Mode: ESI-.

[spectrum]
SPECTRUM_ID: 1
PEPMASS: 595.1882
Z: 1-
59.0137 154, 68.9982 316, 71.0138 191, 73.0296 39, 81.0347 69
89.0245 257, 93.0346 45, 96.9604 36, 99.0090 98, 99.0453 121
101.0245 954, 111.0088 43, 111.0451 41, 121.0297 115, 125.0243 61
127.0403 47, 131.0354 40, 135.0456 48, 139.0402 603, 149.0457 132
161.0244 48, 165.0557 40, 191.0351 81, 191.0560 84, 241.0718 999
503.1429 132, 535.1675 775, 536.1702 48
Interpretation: The ion is C24H35O17-. Confidence 1.00. Energy setting: 27.5.
Assigned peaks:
535.1675: C22H31O15- loss of C2H4O2
503.1429: C21H27O14- loss of C3H8O3
241.0718: C11H13O6-
191.0560: C7H11O6-
191.0351: C10H7O4-
165.0557: C9H9O3-
161.0244: C9H5O3-
149.0457: C5H9O5-
139.0402: C7H7O3-
135.0456: C8H7O2-
131.0354: C5H7O4-
127.0403: C6H7O3-
125.0243: C6H5O3-
121.0297: C7H5O2-
111.0451: C6H7O2-
111.0088: C5H3O3-
101.0245: C4H5O3-
99.0453: C5H7O2-
99.0090: C4H3O3-
93.0346: C6H5O-
89.0245: C3H5O3-
81.0347: C5H5O-
71.0138: C3H3O2-
68.9982: C3HO2-
59.0137: C2H3O2-

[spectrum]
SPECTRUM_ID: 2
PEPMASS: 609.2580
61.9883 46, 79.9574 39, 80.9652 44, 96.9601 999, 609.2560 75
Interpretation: Unassigned. Energy setting: 27.5.

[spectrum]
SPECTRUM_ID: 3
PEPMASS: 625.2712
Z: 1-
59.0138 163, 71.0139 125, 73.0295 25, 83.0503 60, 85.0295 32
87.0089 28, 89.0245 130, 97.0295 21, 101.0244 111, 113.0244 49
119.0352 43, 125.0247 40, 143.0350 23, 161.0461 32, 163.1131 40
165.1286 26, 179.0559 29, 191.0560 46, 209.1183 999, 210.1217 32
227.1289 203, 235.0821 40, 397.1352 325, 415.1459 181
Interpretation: The ion is C27H45O16-. Confidence 0.98. Energy setting: 27.5.
Assigned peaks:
415.1459: C15H27O13-
397.1352: C15H25O12-
235.0821: C9H15O7-
227.1289: C12H19O4-
209.1183: C12H17O3-
191.0560: C7H11O6-
163.1131: C11H15O-
125.0247: C6H5O3-
119.0352: C4H7O4-
113.0244: C5H5O3-
101.0244: C4H5O3-
89.0245: C3H5O3-
83.0503: C5H7O-
71.0139: C3H3O2-
59.0138: C2H3O2-

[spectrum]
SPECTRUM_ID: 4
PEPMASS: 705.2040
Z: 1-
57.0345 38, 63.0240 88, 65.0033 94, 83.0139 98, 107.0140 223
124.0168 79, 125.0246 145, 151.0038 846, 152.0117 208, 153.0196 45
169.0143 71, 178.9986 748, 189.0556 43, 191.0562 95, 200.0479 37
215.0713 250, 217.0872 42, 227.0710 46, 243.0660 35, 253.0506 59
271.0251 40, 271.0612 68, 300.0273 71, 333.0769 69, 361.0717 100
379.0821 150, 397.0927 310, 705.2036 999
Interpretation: Likely formula C33H38O17 ([M-H]-, ion C33H37O17-). Confidence 0.91. Energy setting: 27.5.
Assigned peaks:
705.2036: C33H37O17- precursor
397.0927: C21H17O8-
379.0821: C21H15O7-
361.0717: C21H13O6-
333.0769: C20H13O5-
271.0612: C15H11O5-
253.0506: C15H9O4-
243.0660: C14H11O4-
227.0710: C14H11O3-
217.0872: C13H13O3-
215.0713: C13H11O3-
191.0562: C7H11O6-
189.0556: C11H9O3-
169.0143: C7H5O5-
153.0196: C7H5O4-
152.0117: C7H4O4-•
125.0246: C6H5O3-
83.0139: C4H3O2-
65.0033: C4HO-
63.0240: C5H3-
57.0345: C3H5O-

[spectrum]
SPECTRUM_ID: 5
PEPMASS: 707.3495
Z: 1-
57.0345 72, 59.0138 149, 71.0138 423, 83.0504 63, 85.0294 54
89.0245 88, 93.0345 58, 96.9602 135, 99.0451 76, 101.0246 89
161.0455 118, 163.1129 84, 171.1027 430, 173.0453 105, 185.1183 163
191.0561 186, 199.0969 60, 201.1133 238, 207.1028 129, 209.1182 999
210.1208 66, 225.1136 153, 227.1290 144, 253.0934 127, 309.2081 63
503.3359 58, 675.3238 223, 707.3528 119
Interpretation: The ion is C33H55O16-. Confidence 0.93. Energy setting: 27.5.
Assigned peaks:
707.3528: C33H55O16- precursor
675.3238: C32H51O15- loss of CH4O
309.2081: C18H29O4-
253.0934: C9H17O8-
227.1290: C12H19O4-
225.1136: C12H17O4-
209.1182: C12H17O3-
207.1028: C12H15O3-
201.1133: C10H17O4-
191.0561: C7H11O6-
185.1183: C10H17O3-
173.0453: C7H9O5-
171.1027: C9H15O3-
163.1129: C11H15O-
161.0455: C6H9O5-
101.0246: C4H5O3-
99.0451: C5H7O2-
93.0345: C6H5O-
89.0245: C3H5O3-
85.0294: C4H5O2-
83.0504: C5H7O-
71.0138: C3H3O2-
59.0138: C2H3O2-
57.0345: C3H5O-

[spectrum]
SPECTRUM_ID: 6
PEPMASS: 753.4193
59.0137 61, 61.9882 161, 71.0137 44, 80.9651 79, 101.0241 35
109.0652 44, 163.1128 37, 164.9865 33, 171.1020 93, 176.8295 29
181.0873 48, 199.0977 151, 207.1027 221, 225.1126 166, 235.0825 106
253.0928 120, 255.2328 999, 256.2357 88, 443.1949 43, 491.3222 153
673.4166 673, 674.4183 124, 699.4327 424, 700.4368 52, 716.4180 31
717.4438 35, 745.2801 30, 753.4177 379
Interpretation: No confident match or formula. Energy setting: 27.5.

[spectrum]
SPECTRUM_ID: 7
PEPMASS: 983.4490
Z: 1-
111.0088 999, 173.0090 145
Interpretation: Likely formula C48H72O21 ([M-H]-, ion C48H71O21-). Class: Prenol lipids. Confidence 0.97. Energy setting: 27.5.
Assigned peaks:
173.0090: C6H5O6-
111.0088: C5H3O3-

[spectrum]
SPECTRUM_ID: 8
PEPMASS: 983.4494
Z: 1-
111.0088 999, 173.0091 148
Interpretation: Likely formula C48H72O21 ([M-H]-, ion C48H71O21-). Confidence 0.97. Energy setting: 27.5.
Assigned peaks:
173.0091: C6H5O6-
111.0088: C5H3O3-

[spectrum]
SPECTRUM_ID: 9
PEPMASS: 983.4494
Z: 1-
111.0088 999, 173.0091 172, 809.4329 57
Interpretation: Likely formula C48H72O21 ([M-H]-, ion C48H71O21-). Class: Prenol lipids. Confidence 0.97. Energy setting: 27.5.
Assigned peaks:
809.4329: C42H65O15-
173.0091: C6H5O6-
111.0088: C5H3O3-

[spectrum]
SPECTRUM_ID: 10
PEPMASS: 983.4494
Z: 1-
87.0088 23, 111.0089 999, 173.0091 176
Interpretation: Likely formula C48H72O21 ([M-H]-, ion C48H71O21-). Class: Prenol lipids. Confidence 0.97. Energy setting: 27.5.
Assigned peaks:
173.0091: C6H5O6-
111.0089: C5H3O3-

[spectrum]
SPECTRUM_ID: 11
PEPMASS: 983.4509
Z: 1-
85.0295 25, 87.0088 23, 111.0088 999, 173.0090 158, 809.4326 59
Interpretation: Likely formula C48H72O21 ([M-H]-, ion C48H71O21-). Confidence 0.97. Energy setting: 27.5.
Assigned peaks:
809.4326: C42H65O15-
173.0090: C6H5O6-
111.0088: C5H3O3-

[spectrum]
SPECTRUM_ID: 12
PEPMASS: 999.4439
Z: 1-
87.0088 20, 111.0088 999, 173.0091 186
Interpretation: Likely formula C48H72O22 ([M-H]-, ion C48H71O22-). Confidence 0.96. Energy setting: 27.5.
Assigned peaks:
173.0091: C6H5O6-
111.0088: C5H3O3-

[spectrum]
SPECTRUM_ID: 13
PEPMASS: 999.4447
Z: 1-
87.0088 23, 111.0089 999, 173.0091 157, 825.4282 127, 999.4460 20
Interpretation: Likely formula C48H72O22 ([M-H]-, ion C48H71O22-). Confidence 0.96. Energy setting: 27.5.
Assigned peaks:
999.4460: C48H71O22- precursor
825.4282: C42H65O16-
173.0091: C6H5O6-
111.0089: C5H3O3-

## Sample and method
Species named by the depositors: Gardenia jasminoides
Mass spectrometer: Q Exactive
Data set: Reference metabolome of Gardenia jasminoides, several tissues, redundant spectra removed
